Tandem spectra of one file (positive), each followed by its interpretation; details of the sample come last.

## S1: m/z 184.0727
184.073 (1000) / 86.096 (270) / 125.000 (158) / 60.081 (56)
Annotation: Ion formula C5H15NO4P+; adduct and structure open. Possibly formed in the source. Elutes at 14.8 min.
Peak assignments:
  m/z 60.081 C3H10N+
  m/z 86.096 C5H12N+ (loss of H3PO4)
  m/z 125.000 C2H6O4P+ (loss of C3H9N)
  m/z 184.073 C5H15NO4P+ (precursor)

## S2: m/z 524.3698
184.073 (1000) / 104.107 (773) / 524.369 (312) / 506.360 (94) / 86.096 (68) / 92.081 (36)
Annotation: [M+H]+ of LPC 18:0, C26H54NO7P (rule-based lipid annotation). Elutes at 14.8 min.
Peak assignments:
  m/z 86.096 C5H12N+
  m/z 104.107 C5H14NO+
  m/z 184.073 C5H15NO4P+
  m/z 506.360 C26H53NO6P+ (loss of H2O)
  m/z 524.369 C26H55NO7P+ (precursor)

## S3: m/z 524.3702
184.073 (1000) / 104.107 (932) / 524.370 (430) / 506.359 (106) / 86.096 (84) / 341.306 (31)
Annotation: Level 3: LPC 18:0 | C26H54NO7P | [M+H]+. Elutes at 14.9 min.
Peak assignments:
  m/z 86.096 C5H12N+
  m/z 104.107 C5H14NO+
  m/z 184.073 C5H15NO4P+
  m/z 506.359 C26H53NO6P+ (loss of H2O)
  m/z 524.370 C26H55NO7P+ (precursor)

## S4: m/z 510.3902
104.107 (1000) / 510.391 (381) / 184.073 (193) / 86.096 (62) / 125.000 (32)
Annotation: LPC O-18:0, C26H56NO6P, [M+H]+ (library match). Branching and the place of the chain on the backbone are not determined. (ether lysophosphatidylcholine). Elutes at 15.2 min.
Peak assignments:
  m/z 86.096 C5H12N+
  m/z 104.107 C5H14NO+
  m/z 125.000 C2H6O4P+
  m/z 184.073 C5H15NO4P+
  m/z 510.391 C26H57NO6P+ (precursor)

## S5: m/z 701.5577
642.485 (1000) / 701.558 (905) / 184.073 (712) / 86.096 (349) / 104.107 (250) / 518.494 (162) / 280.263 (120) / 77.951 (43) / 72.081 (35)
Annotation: [M+H]+ of SM 34:2;O2, C39H77N2O6P. Elutes at 14.8 min.
Peak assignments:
  m/z 86.096 C5H12N+
  m/z 104.107 C5H14NO+
  m/z 184.073 C5H15NO4P+
  m/z 280.263 C18H34NO+
  m/z 518.494 C34H64NO2+
  m/z 642.485 C36H69NO6P+ (loss of C3H9N)
  m/z 701.558 C39H78N2O6P+ (precursor)

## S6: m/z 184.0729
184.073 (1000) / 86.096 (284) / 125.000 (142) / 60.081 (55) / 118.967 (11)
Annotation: Ion formula C5H15NO4P+; adduct and structure open. Possibly formed in the source. Elutes at 14.9 min.
Peak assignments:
  m/z 60.081 C3H10N+
  m/z 86.096 C5H12N+ (loss of H3PO4)
  m/z 125.000 C2H6O4P+ (loss of C3H9N)
  m/z 184.073 C5H15NO4P+ (precursor)

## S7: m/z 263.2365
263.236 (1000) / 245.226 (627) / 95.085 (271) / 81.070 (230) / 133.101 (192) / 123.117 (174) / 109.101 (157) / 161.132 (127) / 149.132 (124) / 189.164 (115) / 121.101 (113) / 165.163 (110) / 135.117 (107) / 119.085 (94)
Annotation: Ion formula C18H31O+; adduct and structure open. Class: Fatty Acyls. Elutes at 15.2 min.
Peak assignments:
  m/z 81.070 C6H9+
  m/z 95.085 C7H11+
  m/z 109.101 C8H13+
  m/z 119.085 C9H11+
  m/z 121.101 C9H13+
  m/z 123.117 C9H15+
  m/z 133.101 C10H13+
  m/z 135.117 C10H15+
  m/z 149.132 C11H17+
  m/z 161.132 C12H17+
  m/z 165.163 C12H21+ (loss of C6H10O)
  m/z 189.164 C14H21+ (loss of C4H10O)
  m/z 245.226 C18H29+ (loss of H2O)
  m/z 263.236 C18H31O+ (precursor)

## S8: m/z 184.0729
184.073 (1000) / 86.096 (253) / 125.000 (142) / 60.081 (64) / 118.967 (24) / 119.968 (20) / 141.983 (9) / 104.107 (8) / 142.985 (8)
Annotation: Ion formula C5H15NO4P+; adduct and structure open. Possibly formed in the source. Elutes at 15.1 min.
Peak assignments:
  m/z 60.081 C3H10N+
  m/z 86.096 C5H12N+ (loss of H3PO4)
  m/z 125.000 C2H6O4P+ (loss of C3H9N)
  m/z 184.073 C5H15NO4P+ (precursor)

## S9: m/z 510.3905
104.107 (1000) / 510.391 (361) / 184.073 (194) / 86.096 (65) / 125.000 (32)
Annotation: C26H56NO6P, seen as [M+H]+: LPC O-18:0. Belongs to ether lysophosphatidylcholine. Elutes at 15.1 min.
Peak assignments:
  m/z 86.096 C5H12N+
  m/z 104.107 C5H14NO+
  m/z 125.000 C2H6O4P+
  m/z 184.073 C5H15NO4P+
  m/z 510.391 C26H57NO6P+ (precursor)

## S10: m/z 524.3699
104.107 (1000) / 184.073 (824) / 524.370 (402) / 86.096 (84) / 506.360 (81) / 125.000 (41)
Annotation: Level 3: LPC 18:0 | C26H54NO7P | [M+H]+. Branching and the place of the chain on the backbone are not determined. Elutes at 15.0 min.
Peak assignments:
  m/z 86.096 C5H12N+
  m/z 104.107 C5H14NO+
  m/z 125.000 C2H6O4P+
  m/z 184.073 C5H15NO4P+
  m/z 506.360 C26H53NO6P+ (loss of H2O)
  m/z 524.370 C26H55NO7P+ (precursor)

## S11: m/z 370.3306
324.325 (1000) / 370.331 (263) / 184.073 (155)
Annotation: Likely formula C22H43NO3 ([M+H]+, ion C22H44NO3+). Class: Carboxylic acids and derivatives. Elutes at 15.0 min.
Peak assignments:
  m/z 324.325 C21H42NO+ (loss of CH2O2)
  m/z 370.331 C22H44NO3+ (precursor)

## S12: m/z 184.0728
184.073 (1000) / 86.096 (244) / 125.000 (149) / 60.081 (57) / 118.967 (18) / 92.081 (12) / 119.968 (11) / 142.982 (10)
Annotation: Ion formula C5H15NO4P+; adduct and structure open. Possibly formed in the source. Elutes at 15.0 min.
Peak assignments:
  m/z 60.081 C3H10N+
  m/z 86.096 C5H12N+ (loss of H3PO4)
  m/z 125.000 C2H6O4P+ (loss of C3H9N)
  m/z 184.073 C5H15NO4P+ (precursor)

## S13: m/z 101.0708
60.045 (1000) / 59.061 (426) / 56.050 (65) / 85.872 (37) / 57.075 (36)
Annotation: Ion formula C4H9N2O+; adduct and structure open. Elutes at 14.7 min.
Peak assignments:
  m/z 56.050 C3H6N+ (loss of CH3NO)
  m/z 59.061 C2H7N2+ (loss of C2H2O)
  m/z 60.045 C2H6NO+ (loss of C2H3N)

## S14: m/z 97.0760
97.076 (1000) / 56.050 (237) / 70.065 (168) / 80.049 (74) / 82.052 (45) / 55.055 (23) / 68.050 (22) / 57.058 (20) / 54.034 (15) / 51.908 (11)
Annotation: Ion formula C5H9N2+; adduct and structure open. Elutes at 15.0 min.
Peak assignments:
  m/z 54.034 C3H4N+ (loss of C2H5N)
  m/z 55.055 C4H7+ (loss of CH2N2)
  m/z 56.050 C3H6N+ (loss of C2H3N)
  m/z 68.050 C4H6N+ (loss of CH3N)
  m/z 70.065 C4H8N+ (loss of HCN)
  m/z 80.049 C5H6N+ (loss of NH3)
  m/z 97.076 C5H9N2+ (precursor)

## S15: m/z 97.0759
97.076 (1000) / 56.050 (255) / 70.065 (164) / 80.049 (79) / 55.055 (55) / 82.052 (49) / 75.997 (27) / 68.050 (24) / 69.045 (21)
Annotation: Ion formula C5H9N2+; adduct and structure open. Elutes at 14.7 min.
Peak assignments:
  m/z 55.055 C4H7+ (loss of CH2N2)
  m/z 56.050 C3H6N+ (loss of C2H3N)
  m/z 68.050 C4H6N+ (loss of CH3N)
  m/z 69.045 C3H5N2+ (loss of C2H4)
  m/z 70.065 C4H8N+ (loss of HCN)
  m/z 80.049 C5H6N+ (loss of NH3)
  m/z 97.076 C5H9N2+ (precursor)

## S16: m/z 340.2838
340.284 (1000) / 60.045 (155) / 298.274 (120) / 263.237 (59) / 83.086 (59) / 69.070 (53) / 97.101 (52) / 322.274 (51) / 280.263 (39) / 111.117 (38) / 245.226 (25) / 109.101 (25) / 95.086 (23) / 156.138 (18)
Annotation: Likely formula C20H37NO3 ([M+H]+, ion C20H38NO3+). Class: Fatty Acyls. Elutes at 15.1 min.
Peak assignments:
  m/z 60.045 C2H6NO+
  m/z 69.070 C5H9+
  m/z 83.086 C6H11+
  m/z 95.086 C7H11+
  m/z 97.101 C7H13+
  m/z 109.101 C8H13+
  m/z 111.117 C8H15+
  m/z 156.138 C9H18NO+
  m/z 245.226 C18H29+ (loss of C2H9NO3)
  m/z 263.237 C18H31O+ (loss of C2H7NO2)
  m/z 280.263 C18H34NO+ (loss of C2H4O2)
  m/z 298.274 C18H36NO2+ (loss of C2H2O)
  m/z 322.274 C20H36NO2+ (loss of H2O)
  m/z 340.284 C20H38NO3+ (precursor)

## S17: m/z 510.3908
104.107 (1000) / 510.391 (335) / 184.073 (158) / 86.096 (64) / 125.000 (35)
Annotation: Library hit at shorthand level: LPC O-18:0 | C26H56NO6P | [M+H]+. (ether lysophosphatidylcholine). Elutes at 15.0 min.
Peak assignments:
  m/z 86.096 C5H12N+
  m/z 104.107 C5H14NO+
  m/z 125.000 C2H6O4P+
  m/z 184.073 C5H15NO4P+
  m/z 510.391 C26H57NO6P+ (precursor)

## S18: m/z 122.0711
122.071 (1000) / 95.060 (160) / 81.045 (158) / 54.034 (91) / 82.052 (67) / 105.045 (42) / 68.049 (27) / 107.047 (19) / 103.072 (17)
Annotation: Ion formula C6H8N3+; adduct and structure open. Elutes at 15.0 min.
Peak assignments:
  m/z 54.034 C3H4N+ (loss of C3H4N2)
  m/z 68.049 C4H6N+ (loss of C2H2N2)
  m/z 81.045 C4H5N2+ (loss of C2H3N)
  m/z 95.060 C5H7N2+ (loss of HCN)
  m/z 105.045 C6H5N2+ (loss of NH3)
  m/z 107.047 C5H5N3+•
  m/z 122.071 C6H8N3+ (precursor)

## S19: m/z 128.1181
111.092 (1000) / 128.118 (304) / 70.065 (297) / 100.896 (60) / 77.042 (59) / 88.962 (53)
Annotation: Likely formula C6H13N3 ([M+H]+, ion C6H14N3+). Elutes at 14.9 min.
Peak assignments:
  m/z 70.065 C4H8N+ (loss of C2H6N2)
  m/z 111.092 C6H11N2+ (loss of NH3)
  m/z 128.118 C6H14N3+ (precursor)

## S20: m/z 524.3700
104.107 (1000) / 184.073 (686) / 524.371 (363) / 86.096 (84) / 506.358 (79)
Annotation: Lipid: LPC 18:0 (C26H54NO7P, [M+H]+). Elutes at 15.2 min.
Peak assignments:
  m/z 86.096 C5H12N+
  m/z 104.107 C5H14NO+
  m/z 184.073 C5H15NO4P+
  m/z 524.371 C26H55NO7P+ (precursor)

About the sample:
Sample origin: Homo sapiens
Material: plasma
Method: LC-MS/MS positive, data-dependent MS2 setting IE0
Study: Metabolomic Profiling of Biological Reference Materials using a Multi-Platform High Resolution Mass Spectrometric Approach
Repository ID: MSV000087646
